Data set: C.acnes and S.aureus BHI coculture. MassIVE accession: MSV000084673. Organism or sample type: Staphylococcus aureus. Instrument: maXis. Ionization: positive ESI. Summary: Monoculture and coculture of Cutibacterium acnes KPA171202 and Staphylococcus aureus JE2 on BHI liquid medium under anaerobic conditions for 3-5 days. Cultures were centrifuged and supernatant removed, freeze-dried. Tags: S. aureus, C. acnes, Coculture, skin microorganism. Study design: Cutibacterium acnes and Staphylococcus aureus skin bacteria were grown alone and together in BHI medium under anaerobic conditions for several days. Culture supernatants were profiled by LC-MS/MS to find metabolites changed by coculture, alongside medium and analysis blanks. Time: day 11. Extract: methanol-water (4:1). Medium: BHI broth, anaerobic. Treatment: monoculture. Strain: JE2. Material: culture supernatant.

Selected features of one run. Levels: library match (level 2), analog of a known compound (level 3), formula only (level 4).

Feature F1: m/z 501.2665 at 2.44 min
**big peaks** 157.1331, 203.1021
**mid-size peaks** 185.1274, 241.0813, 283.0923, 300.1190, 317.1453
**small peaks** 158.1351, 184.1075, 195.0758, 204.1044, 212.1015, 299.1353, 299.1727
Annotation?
Ion C21H37N6O8+, likely [M+H]+ of C21H36N6O8; structure open. Class: Polypeptides. Estimated probability 0.99.
Peak formulas, by exact mass: 299.1727 C18H23N2O2+ | 283.0923 C12H15N2O6+ | 212.1015 C9H14N3O3+ | 195.0758 C9H11N2O3+ | 185.1274 C9H17N2O2+ | 184.1075 C8H14N3O2+ | 157.1331 C8H17N2O+
Chance of each structure for C21H36N6O8 [M+H]+: CC(C)CC(NC(=O)C(C)N)C(=O)NC(CC(N)=O)C(=O)N1CCCC1C(=O)NC(CO)C(=O)O (in silico) (0.07) | CCC(C)C(NC(=O)C(C)N)C(=O)NC(CC(N)=O)C(=O)N1CCCC1C(=O)NC(CO)C(=O)O (in silico) (0.04) | none of these (0.89)

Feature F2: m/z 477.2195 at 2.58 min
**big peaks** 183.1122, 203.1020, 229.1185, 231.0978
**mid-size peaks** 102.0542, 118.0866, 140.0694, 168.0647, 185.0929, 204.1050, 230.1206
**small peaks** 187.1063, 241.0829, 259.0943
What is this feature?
Ion C19H33N4O10+, likely [M+H]+ of C19H32N4O10; structure open. Estimated probability 0.98.
Peak formulas, by exact mass: 203.1020 C8H15N2O4+ | 187.1063 C8H15N2O3+ | 183.1122 C9H15N2O2+ | 168.0647 C8H10NO3+ | 140.0694 C7H10NO2+ | 118.0866 C5H12NO2+ | 102.0542 C4H8NO2+
Chance of each structure for C19H32N4O10 [M+H]+: CC(C)C(NC(=O)C(CCC(=O)O)NC(=O)C(CCC(=O)O)NC(=O)C(N)C(C)O)C(=O)O (in silico) (0.14) | none of these (0.86)

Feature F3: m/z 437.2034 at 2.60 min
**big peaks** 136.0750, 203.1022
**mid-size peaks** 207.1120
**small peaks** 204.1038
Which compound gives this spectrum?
Ion C20H29N4O7+, likely [M+H]+ of C20H28N4O7; structure open. Estimated probability 0.95.
Peak formulas, by exact mass: 207.1120 C11H15N2O2+ | 203.1022 C8H15N2O4+ | 136.0750 C8H10NO+
Chance of each structure for C20H28N4O7 [M+H]+: CC(N)C(=O)NC(Cc1ccc(O)cc1)C(=O)N1CCCC1C(=O)NC(CO)C(=O)O (in silico) (0.21) | none of these (0.79)

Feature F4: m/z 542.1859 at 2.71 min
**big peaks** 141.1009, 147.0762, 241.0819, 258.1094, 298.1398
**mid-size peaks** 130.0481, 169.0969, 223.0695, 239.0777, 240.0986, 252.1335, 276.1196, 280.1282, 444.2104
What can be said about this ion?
Ion C18H33N5O12P+, likely [M+H]+ of C18H32N5O12P; structure open. Estimated probability 0.96.
Peak formulas, by exact mass: 298.1398 C11H25NO6P+ | 280.1282 C13H18N3O4+ | 252.1335 C12H18N3O3+ | 240.0986 C8H19NO5P+ | 239.0777 C7H16N2O5P+ | 223.0695 C10H11N2O4+ | 169.0969 C8H13N2O2+ | 147.0762 C5H11N2O3+ | 141.1009 C7H13N2O+

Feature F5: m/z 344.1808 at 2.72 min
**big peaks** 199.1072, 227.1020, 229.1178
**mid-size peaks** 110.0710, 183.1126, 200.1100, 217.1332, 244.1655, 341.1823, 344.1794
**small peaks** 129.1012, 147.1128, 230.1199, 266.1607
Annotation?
Ion C15H26N3O6+, likely [M+H]+ of C15H25N3O6; structure open. Estimated probability 0.94.
Peak formulas, by exact mass: 344.1794 C15H26N3O6+ (precursor) | 229.1178 C10H17N2O4+ (loss of C5H9NO2) | 227.1020 C10H15N2O4+ (loss of C5H11NO2) | 217.1332 C13H17N2O+ (loss of C2H9NO5) | 199.1072 C9H15N2O3+ (loss of C6H11NO3) | 183.1126 C9H15N2O2+ (loss of C6H11NO4) | 147.1128 C6H15N2O2+ (loss of C9H11NO4) | 129.1012 C6H13N2O+ | 110.0710 C5H8N3+

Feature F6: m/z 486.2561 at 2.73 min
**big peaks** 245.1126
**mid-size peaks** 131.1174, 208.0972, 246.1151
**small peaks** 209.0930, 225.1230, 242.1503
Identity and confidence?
Ion C21H36N5O8+, likely [M+H]+ of C21H35N5O8; structure open. Estimated probability 0.96.
Peak formulas, by exact mass: 245.1126 C10H17N2O5+ | 225.1230 C11H17N2O3+ | 131.1174 C6H15N2O+
Chance of each structure for C21H35N5O8 [M+H]+: CC(C)CC(N)C(=O)NC(CCC(N)=O)C(=O)N1CCCC1C(=O)NC(CCC(=O)O)C(=O)O (in silico) (0.10) | CCC(C)C(N)C(=O)NC(CCC(N)=O)C(=O)N1CCCC1C(=O)NC(CCC(=O)O)C(=O)O (in silico) (0.07) | none of these (0.83)

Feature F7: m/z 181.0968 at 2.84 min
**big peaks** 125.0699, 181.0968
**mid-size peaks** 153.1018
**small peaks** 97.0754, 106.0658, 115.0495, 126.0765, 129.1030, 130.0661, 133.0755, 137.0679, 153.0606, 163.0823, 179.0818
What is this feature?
The ion is C9H13N2O2+. Estimated probability 0.95.
Peak formulas, by exact mass: 181.0968 C9H13N2O2+ (precursor) | 153.1018 C8H13N2O+ (loss of CO) | 133.0755 C8H9N2+ (loss of CH4O2) | 125.0699 C6H9N2O+ (loss of C3H4O) | 115.0495 C4H7N2O2+ (loss of C5H6) | 97.0754 C5H9N2+ (loss of C4H4O2)

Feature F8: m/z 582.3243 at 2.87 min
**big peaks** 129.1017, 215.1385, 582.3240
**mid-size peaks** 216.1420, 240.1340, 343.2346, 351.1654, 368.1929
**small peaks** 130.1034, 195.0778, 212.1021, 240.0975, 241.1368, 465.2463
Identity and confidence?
Ion C26H44N7O8+, likely [M+H]+ of C26H43N7O8; structure open. Estimated probability 0.96.
Peak formulas, by exact mass: 582.3240 C26H44N7O8+ (precursor) | 368.1929 C18H28N2O6+• | 351.1654 C16H23N4O5+ | 240.1340 C11H18N3O3+ | 215.1385 C10H19N2O3+ | 212.1021 C9H14N3O3+ | 129.1017 C6H13N2O+

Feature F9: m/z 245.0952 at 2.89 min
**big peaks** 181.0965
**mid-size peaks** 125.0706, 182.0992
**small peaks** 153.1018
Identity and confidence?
The ion is C10H17N2O3S+. Class: Carboxylic acids and derivatives. Estimated probability 1.00.
Peak formulas, by exact mass: 181.0965 C9H13N2O2+ (loss of CH4OS) | 153.1018 C8H13N2O+ (loss of C2H4O2S) | 125.0706 C6H9N2O+ (loss of C4H8O2S)

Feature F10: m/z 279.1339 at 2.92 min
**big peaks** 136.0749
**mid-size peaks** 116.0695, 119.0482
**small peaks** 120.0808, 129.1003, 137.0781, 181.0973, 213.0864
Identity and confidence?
Tentative: tyrosyl-proline (C14H18N2O4, [M+H]+), NC(Cc1ccc(O)cc1)C(=O)N1CCCC1C(=O)O, or a close isomer.
Peak formulas, by exact mass: 136.0749 C8H10NO+ (loss of C6H9NO3) | 120.0808 C8H10N+ (loss of C6H9NO4) | 119.0482 C8H7O+ (loss of C6H12N2O3) | 116.0695 C5H10NO2+ (loss of C9H9NO2)

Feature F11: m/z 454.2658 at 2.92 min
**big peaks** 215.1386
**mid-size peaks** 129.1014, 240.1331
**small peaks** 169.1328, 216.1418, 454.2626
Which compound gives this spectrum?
Ion C21H36N5O6+, likely [M+H]+ of C21H35N5O6; structure open. Estimated probability 0.98.
Peak formulas, by exact mass: 454.2626 C21H36N5O6+ (precursor) | 240.1331 C11H18N3O3+ | 215.1386 C10H19N2O3+ | 169.1328 C9H17N2O+ | 129.1014 C6H13N2O+
Chance of each structure for C21H35N5O6 [M+H]+: CC(C)C(NC(=O)C1CCCN1C(=O)C(CCCCN)NC(=O)C1CCC(=O)N1)C(=O)O (in silico) (0.22) | none of these (0.78)

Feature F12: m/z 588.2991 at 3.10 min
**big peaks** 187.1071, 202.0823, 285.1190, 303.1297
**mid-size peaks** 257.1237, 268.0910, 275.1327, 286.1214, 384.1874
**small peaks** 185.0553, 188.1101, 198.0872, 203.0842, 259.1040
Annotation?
Ion C24H42N7O10+, likely [M+H]+ of C24H41N7O10; structure open. Class: Carboxylic acids and derivatives. Estimated probability 0.96.
Peak formulas, by exact mass: 285.1190 C11H17N4O5+ | 268.0910 C11H14N3O5+ | 257.1237 C10H17N4O4+ | 202.0823 C8H8N7+ | 198.0872 C8H12N3O3+ | 187.1071 C8H15N2O3+

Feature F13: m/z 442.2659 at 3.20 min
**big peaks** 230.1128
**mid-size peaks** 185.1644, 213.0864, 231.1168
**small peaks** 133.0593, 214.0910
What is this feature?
Ion C20H36N5O6+, likely [M+H]+ of C20H35N5O6; structure open. Estimated probability 0.99.
Peak formulas, by exact mass: 230.1128 C9H16N3O4+ | 213.0864 C9H13N2O4+ | 185.1644 C10H21N2O+ | 133.0593 C4H9N2O3+
Chance of each structure for C20H35N5O6 [M+H]+: CCC(C)C(N)C(=O)NC(C(=O)N1CCCC1C(=O)NC(CC(N)=O)C(=O)O)C(C)C (in silico) (0.10) | CC(C)CC(N)C(=O)NC(C(=O)N1CCCC1C(=O)NC(CC(N)=O)C(=O)O)C(C)C (in silico) (0.07) | none of these (0.83)

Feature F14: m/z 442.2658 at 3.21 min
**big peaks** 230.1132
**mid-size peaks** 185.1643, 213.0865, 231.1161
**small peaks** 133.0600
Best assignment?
Ion C20H36N5O6+, likely [M+H]+ of C20H35N5O6; structure open. Estimated probability 1.00.
Peak formulas, by exact mass: 230.1132 C9H16N3O4+ | 213.0865 C9H13N2O4+ | 185.1643 C10H21N2O+ | 133.0600 C4H9N2O3+
Chance of each structure for C20H35N5O6 [M+H]+: CCC(C)C(N)C(=O)NC(C(=O)N1CCCC1C(=O)NC(CC(N)=O)C(=O)O)C(C)C (in silico) (0.10) | CC(C)CC(N)C(=O)NC(C(=O)N1CCCC1C(=O)NC(CC(N)=O)C(=O)O)C(C)C (in silico) (0.07) | none of these (0.83)

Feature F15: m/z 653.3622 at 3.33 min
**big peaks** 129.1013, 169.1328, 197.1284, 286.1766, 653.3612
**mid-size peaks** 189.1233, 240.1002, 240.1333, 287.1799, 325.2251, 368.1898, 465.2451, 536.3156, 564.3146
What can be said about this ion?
Ion C29H49N8O9+, likely [M+H]+ of C29H48N8O9; structure open. Estimated probability 0.95.
Peak formulas, by exact mass: 653.3612 C29H49N8O9+ (precursor) | 536.3156 C25H42N7O6+ (loss of C4H7NO3) | 325.2251 C21H29N2O+ | 286.1766 C14H20N7+ | 240.1333 C11H18N3O3+ | 240.1002 C15H14NO2+ | 197.1284 C10H17N2O2+ | 189.1233 C8H17N2O3+ | 169.1328 C9H17N2O+ | 129.1013 C6H13N2O+
Chance of each structure for C29H48N8O9 [M+H]+: CC(NC(=O)C(NC(=O)C1CCCN1C(=O)C(CCCCN)NC(=O)C(CCC(N)=O)NC(=O)C1CCC(=O)N1)C(C)C)C(=O)O (in silico) (0.14) | none of these (0.86)

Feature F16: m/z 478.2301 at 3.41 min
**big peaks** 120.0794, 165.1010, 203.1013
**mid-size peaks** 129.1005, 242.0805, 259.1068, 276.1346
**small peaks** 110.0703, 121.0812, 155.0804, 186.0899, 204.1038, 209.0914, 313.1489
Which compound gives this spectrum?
Ion C22H32N5O7+, likely [M+H]+ of C22H31N5O7; structure open. Estimated probability 0.92.
Peak formulas, by exact mass: 313.1489 C13H21N4O5+ (loss of C9H11NO2) | 276.1346 C16H20O4+• | 259.1068 C14H15N2O3+ | 242.0805 C14H12NO3+ | 209.0914 C10H13N2O3+ | 203.1013 C8H15N2O4+ | 186.0899 C12H12NO+ | 165.1010 C9H13N2O+ | 155.0804 C7H11N2O2+ | 120.0794 C8H10N+ | 110.0703 C5H8N3+
Chance of each structure for C22H31N5O7 [M+H]+: NC(=O)CCC(NC(=O)C(N)Cc1ccccc1)C(=O)N1CCCC1C(=O)NC(CO)C(=O)O (in silico) (0.22) | none of these (0.78)

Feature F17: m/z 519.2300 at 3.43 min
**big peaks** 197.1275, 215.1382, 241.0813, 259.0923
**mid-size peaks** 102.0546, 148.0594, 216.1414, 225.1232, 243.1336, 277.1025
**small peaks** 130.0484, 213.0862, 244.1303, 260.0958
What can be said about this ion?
Ion C21H35N4O11+, likely [M+H]+ of C21H34N4O11; structure open. Class: Polypeptides. Estimated probability 0.98.
Peak formulas, by exact mass: 277.1025 C10H17N2O7+ | 259.0923 C10H15N2O6+ | 243.1336 C11H19N2O4+ | 241.0813 C10H13N2O5+ | 225.1232 C11H17N2O3+ | 215.1382 C10H19N2O3+ | 213.0862 C9H13N2O4+ | 197.1275 C10H17N2O2+ | 148.0594 C5H10NO4+ | 102.0546 C4H8NO2+
Chance of each structure for C21H34N4O11 [M+H]+: CC(C)CC(NC(=O)C(N)CCC(=O)O)C(=O)NC(CCC(=O)O)C(=O)NC(CCC(=O)O)C(=O)O (in silico) (0.10) | CCC(C)C(NC(=O)C(N)CCC(=O)O)C(=O)NC(CCC(=O)O)C(=O)NC(CCC(=O)O)C(=O)O (in silico) (0.03) | none of these (0.87)

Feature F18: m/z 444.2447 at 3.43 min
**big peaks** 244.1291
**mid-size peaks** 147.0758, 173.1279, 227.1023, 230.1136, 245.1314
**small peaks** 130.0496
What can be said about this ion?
Ion C19H34N5O7+, likely [M+H]+ of C19H33N5O7; structure open. Estimated probability 1.00.
Peak formulas, by exact mass: 227.1023 C10H15N2O4+ | 173.1279 C8H17N2O2+ | 147.0758 C5H11N2O3+ | 130.0496 C5H8NO3+
Chance of each structure for C19H33N5O7 [M+H]+: CCC(C)C(NC(=O)C(N)CO)C(=O)N1CCCC1C(=O)NC(CCC(N)=O)C(=O)O (in silico) (0.13) | CC(C)CC(NC(=O)C(N)CO)C(=O)N1CCCC1C(=O)NC(CCC(N)=O)C(=O)O (in silico) (0.06) | none of these (0.81)

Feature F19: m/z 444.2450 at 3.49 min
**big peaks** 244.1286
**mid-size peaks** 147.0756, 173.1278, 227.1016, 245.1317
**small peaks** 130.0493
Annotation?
Ion C19H34N5O7+, likely [M+H]+ of C19H33N5O7; structure open. Estimated probability 1.00.
Peak formulas, by exact mass: 244.1286 C10H18N3O4+ | 227.1016 C10H15N2O4+ | 173.1278 C8H17N2O2+ | 147.0756 C5H11N2O3+ | 130.0493 C5H8NO3+
Chance of each structure for C19H33N5O7 [M+H]+: CCC(C)C(NC(=O)C(N)CO)C(=O)N1CCCC1C(=O)NC(CCC(N)=O)C(=O)O (in silico) (0.13) | CC(C)CC(NC(=O)C(N)CO)C(=O)N1CCCC1C(=O)NC(CCC(N)=O)C(=O)O (in silico) (0.06) | none of these (0.81)

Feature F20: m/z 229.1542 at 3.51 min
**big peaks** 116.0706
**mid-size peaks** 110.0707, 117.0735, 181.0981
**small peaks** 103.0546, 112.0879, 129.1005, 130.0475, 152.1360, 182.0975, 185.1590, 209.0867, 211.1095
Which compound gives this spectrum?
Ion C11H21N2O3+, likely [M+H]+ of C11H20N2O3; structure open. Estimated probability 0.92.
Peak formulas, by exact mass: 116.0706 C5H10NO2+ (loss of C6H11NO) | 103.0546 C8H7+ (loss of C3H14N2O3)

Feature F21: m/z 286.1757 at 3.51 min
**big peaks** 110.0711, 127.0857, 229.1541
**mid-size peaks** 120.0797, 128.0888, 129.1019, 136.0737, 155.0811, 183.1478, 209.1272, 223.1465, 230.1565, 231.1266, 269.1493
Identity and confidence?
Ion C13H24N3O4+, likely [M+H]+ of C13H23N3O4; structure open. Estimated probability 0.97.
Peak formulas, by exact mass: 269.1493 C13H21N2O4+ (loss of NH3) | 229.1541 C11H21N2O3+ (loss of C2H3NO) | 209.1272 C11H17N2O2+ (loss of C2H7NO2) | 183.1478 C10H19N2O+ (loss of C3H5NO3) | 155.0811 C7H11N2O2+ (loss of C6H13NO2) | 129.1019 C6H13N2O+ (loss of C7H11NO3) | 127.0857 C6H11N2O+ (loss of C7H13NO3) | 120.0797 C8H10N+ (loss of C5H14N2O4) | 110.0711 C5H8N3+ (loss of C8H16O4)
Chance of each structure for C13H23N3O4 [M+H]+: Gly-Pro-Ile, CCC(C)C(NC(=O)C1CCCN1C(=O)CN)C(=O)O (0.14) | Gly-Pro-Leu, CC(C)CC(NC(=O)C1CCCN1C(=O)CN)C(=O)O (0.08) | none of these (0.78)

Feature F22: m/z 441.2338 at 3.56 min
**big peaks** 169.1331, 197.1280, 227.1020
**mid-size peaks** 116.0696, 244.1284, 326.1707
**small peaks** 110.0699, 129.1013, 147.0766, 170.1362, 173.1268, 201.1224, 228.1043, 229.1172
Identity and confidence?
Ion C20H33N4O7+, likely [M+H]+ of C20H32N4O7; structure open. Estimated probability 0.99.
Peak formulas, by exact mass: 244.1284 C10H18N3O4+ (loss of C10H15NO3) | 229.1172 C10H17N2O4+ | 227.1020 C10H15N2O4+ | 201.1224 C9H17N2O3+ | 197.1280 C10H17N2O2+ | 173.1268 C8H17N2O2+ | 169.1331 C9H17N2O+ | 147.0766 C5H11N2O3+ | 129.1013 C6H13N2O+ | 116.0696 C5H10NO2+ | 110.0699 C5H8N3+
Chance of each structure for C20H32N4O7 [M+H]+: CC(C)C(NC(=O)C1CCCN1)C(=O)NC(CCC(=O)O)C(=O)N1CCCC1C(=O)O (in silico) (0.14) | none of these (0.86)

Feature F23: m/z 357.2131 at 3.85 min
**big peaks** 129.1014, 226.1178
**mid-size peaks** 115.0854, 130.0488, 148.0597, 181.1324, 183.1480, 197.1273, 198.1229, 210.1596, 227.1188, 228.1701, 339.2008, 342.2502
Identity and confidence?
Ion C16H29N4O5+, likely [M+H]+ of C16H28N4O5; structure open. Estimated probability 0.92.
Peak formulas, by exact mass: 339.2008 C16H27N4O4+ (loss of H2O) | 228.1701 C11H22N3O2+ (loss of C5H7NO3) | 226.1178 C10H16N3O3+ (loss of C6H13NO2) | 210.1596 C11H20N3O+ (loss of C5H9NO4) | 198.1229 C9H16N3O2+ (loss of C7H13NO3) | 197.1273 C10H17N2O2+ (loss of C6H12N2O3) | 183.1480 C10H19N2O+ (loss of C6H10N2O4) | 181.1324 C10H17N2O+ (loss of C6H12N2O4) | 148.0597 C5H10NO4+ | 130.0488 C5H8NO3+ | 129.1014 C6H13N2O+ | 115.0854 C5H11N2O+
Chance of each structure for C16H28N4O5 [M+H]+: Pro-Gln-Ile, CCC(C)C(NC(=O)C(CCC(N)=O)NC(=O)C1CCCN1)C(=O)O (0.17) | none of these (0.83)

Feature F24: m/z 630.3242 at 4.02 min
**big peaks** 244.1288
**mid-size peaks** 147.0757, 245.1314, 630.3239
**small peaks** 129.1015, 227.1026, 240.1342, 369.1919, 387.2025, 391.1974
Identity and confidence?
Ion C30H44N7O8+, likely [M+H]+ of C30H43N7O8; structure open. Estimated probability 0.94.
Peak formulas, by exact mass: 630.3239 C30H44N7O8+ (precursor) | 147.0757 C5H11N2O3+ | 129.1015 C6H13N2O+
Chance of each structure for C30H43N7O8 [M+H]+: NCCCCC(NC(=O)C1CCC(=O)N1)C(=O)NC(Cc1ccccc1)C(=O)N1CCCC1C(=O)NC(CCC(N)=O)C(=O)O (in silico) (0.23) | none of these (0.77)

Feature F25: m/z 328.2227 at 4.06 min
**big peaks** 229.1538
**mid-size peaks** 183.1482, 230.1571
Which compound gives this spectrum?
Ion C16H30N3O4+, likely [M+H]+ of C16H29N3O4; structure open. Estimated probability 1.00.
Peak formulas, by exact mass: 229.1538 C11H21N2O3+ (loss of C5H9NO) | 183.1482 C10H19N2O+ (loss of C6H11NO3)
Chance of each structure for C16H29N3O4 [M+H]+: Diprotin B, CC(C)CC(NC(=O)C1CCCN1C(=O)C(N)C(C)C)C(=O)O (0.50) | CCC(C)C(NC(=O)C1CCCN1C(=O)C(N)C(C)C)C(=O)O (0.31) | none of these (0.19)

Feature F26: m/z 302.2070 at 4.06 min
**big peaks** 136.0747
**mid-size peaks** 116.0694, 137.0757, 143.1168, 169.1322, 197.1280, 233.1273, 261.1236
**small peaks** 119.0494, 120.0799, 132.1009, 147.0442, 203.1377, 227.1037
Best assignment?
Ion C14H28N3O4+, likely [M+H]+ of C14H27N3O4; structure open. Estimated probability 0.94.
Peak formulas, by exact mass: 203.1377 C9H19N2O3+ (loss of C5H9NO) | 197.1280 C10H17N2O2+ (loss of C4H11NO2) | 169.1322 C9H17N2O+ (loss of C5H11NO3) | 147.0442 C9H7O2+ (loss of C5H21N3O2) | 143.1168 C7H15N2O+ (loss of C7H13NO3) | 136.0747 C8H10NO+ (loss of C6H18N2O3) | 132.1009 C6H14NO2+ (loss of C8H14N2O2) | 120.0799 C8H10N+ (loss of C6H18N2O4) | 119.0494 C8H7O+ (loss of C6H21N3O3) | 116.0694 C5H10NO2+ (loss of C9H18N2O2)

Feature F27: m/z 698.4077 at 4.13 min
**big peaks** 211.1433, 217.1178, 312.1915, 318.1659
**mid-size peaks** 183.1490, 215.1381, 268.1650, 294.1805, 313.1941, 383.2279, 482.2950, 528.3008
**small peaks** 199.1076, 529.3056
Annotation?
Ion C32H56N7O10+, likely [M+H]+ of C32H55N7O10; structure open. Estimated probability 0.99.
Peak formulas, by exact mass: 528.3008 C24H42N5O8+ (loss of C8H14N2O2) | 383.2279 C18H31N4O5+ | 294.1805 C15H24N3O3+ | 268.1650 C13H22N3O3+ | 215.1381 C10H19N2O3+ | 211.1433 C11H19N2O2+ | 199.1076 C9H15N2O3+ | 183.1490 C10H19N2O+

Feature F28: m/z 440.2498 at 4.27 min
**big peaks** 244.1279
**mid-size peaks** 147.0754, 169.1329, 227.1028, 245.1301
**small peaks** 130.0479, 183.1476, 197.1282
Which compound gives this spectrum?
Ion C20H34N5O6+, likely [M+H]+ of C20H33N5O6; structure open. Estimated probability 0.96.
Peak formulas, by exact mass: 244.1279 C10H18N3O4+ (loss of C10H16N2O2) | 197.1282 C10H17N2O2+ | 183.1476 C10H19N2O+ | 169.1329 C9H17N2O+ | 147.0754 C5H11N2O3+
Chance of each structure for C20H33N5O6 [M+H]+: CC(C)C(NC(=O)C1CCCN1)C(=O)N1CCCC1C(=O)NC(CCC(N)=O)C(=O)O (in silico) (0.16) | none of these (0.84)

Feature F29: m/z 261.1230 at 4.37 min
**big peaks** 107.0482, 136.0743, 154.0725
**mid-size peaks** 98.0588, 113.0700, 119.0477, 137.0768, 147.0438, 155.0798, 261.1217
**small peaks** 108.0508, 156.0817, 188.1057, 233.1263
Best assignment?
The ion is C14H17N2O3+. Class: Carboxylic acids and derivatives. Possibly formed in the source. Estimated probability 1.00.
Peak formulas, by exact mass: 261.1217 C14H17N2O3+ (precursor) | 188.1057 C12H14NO+ (loss of C2H3NO2) | 155.0798 C7H11N2O2+ (loss of C7H6O) | 154.0725 C7H10N2O2+• | 147.0438 C9H7O2+ (loss of C5H10N2O) | 136.0743 C8H10NO+ (loss of C6H7NO2) | 119.0477 C8H7O+ (loss of C6H10N2O2) | 113.0700 C5H9N2O+ (loss of C9H8O2) | 107.0482 C7H7O+ (loss of C7H10N2O2) | 98.0588 C5H8NO+ (loss of C9H9NO2)

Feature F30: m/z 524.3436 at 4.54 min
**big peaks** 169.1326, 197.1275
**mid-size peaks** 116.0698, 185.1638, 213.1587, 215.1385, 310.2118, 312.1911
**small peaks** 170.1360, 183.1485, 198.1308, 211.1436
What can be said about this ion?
Ion C26H46N5O6+, likely [M+H]+ of C26H45N5O6; structure open. Estimated probability 1.00.
Peak formulas, by exact mass: 312.1911 C15H26N3O4+ | 310.2118 C16H28N3O3+ | 215.1385 C10H19N2O3+ | 213.1587 C11H21N2O2+ | 211.1436 C11H19N2O2+ | 197.1275 C10H17N2O2+ | 185.1638 C10H21N2O+ | 183.1485 C10H19N2O+ | 169.1326 C9H17N2O+ | 116.0698 C5H10NO2+
Chance of each structure for C26H45N5O6 [M+H]+: CC(C)CC(NC(=O)C(N)C(C)C)C(=O)N1CCCC1C(=O)NC(C(=O)N1CCCC1C(=O)O)C(C)C (0.45) | CCC(C)C(NC(=O)C(N)C(C)C)C(=O)N1CCCC1C(=O)NC(C(=O)N1CCCC1C(=O)O)C(C)C (in silico) (0.05) | none of these (0.50)

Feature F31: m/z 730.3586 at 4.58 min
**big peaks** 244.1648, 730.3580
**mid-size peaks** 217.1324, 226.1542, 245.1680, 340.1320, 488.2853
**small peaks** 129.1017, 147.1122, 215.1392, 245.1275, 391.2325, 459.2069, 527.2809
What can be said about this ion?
Ion C35H52N7O8S+, likely [M+H]+ of C35H51N7O8S; structure open. Estimated probability 0.94.
Peak formulas, by exact mass: 730.3580 C35H52N7O8S+ (precursor) | 459.2069 C28H31N2O2S+ | 245.1275 C14H17N2O2+ | 244.1648 C11H22N3O3+ | 226.1542 C11H20N3O2+ | 217.1324 C13H17N2O+ | 147.1122 C6H15N2O2+ | 129.1017 C6H13N2O+
Chance of each structure for C35H51N7O8S [M+H]+: CSCCC(NC(=O)C1CCC(=O)N1)C(=O)N1CCCC1C(=O)NC(Cc1ccccc1)C(=O)N1CCCC1C(=O)NC(CCCCN)C(=O)O (in silico) (0.23) | none of these (0.77)

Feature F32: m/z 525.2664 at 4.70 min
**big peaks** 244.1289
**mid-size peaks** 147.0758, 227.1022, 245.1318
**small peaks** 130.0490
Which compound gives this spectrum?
The ion is C23H37N6O8+. Estimated probability 0.93.
Peak formulas, by exact mass: 244.1289 C10H18N3O4+ | 147.0758 C5H11N2O3+ | 130.0490 C5H8NO3+

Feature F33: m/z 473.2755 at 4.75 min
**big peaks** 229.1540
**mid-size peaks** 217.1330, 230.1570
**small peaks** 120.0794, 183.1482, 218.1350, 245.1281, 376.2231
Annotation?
Ion C25H37N4O5+, likely [M+H]+ of C25H36N4O5; structure open. Class: Polypeptides. Estimated probability 1.00.
Peak formulas, by exact mass: 245.1281 C14H17N2O2+ | 229.1540 C11H21N2O3+ | 217.1330 C13H17N2O+ | 183.1482 C10H19N2O+ | 120.0794 C8H10N+
Chance of each structure for C25H36N4O5 [M+H]+: CCC(C)C(NC(=O)C1CCCN1C(=O)C(Cc1ccccc1)NC(=O)C1CCCN1)C(=O)O (in silico) (0.19) | CC(C)CC(NC(=O)C1CCCN1C(=O)C(Cc1ccccc1)NC(=O)C1CCCN1)C(=O)O (in silico) (0.03) | none of these (0.78)
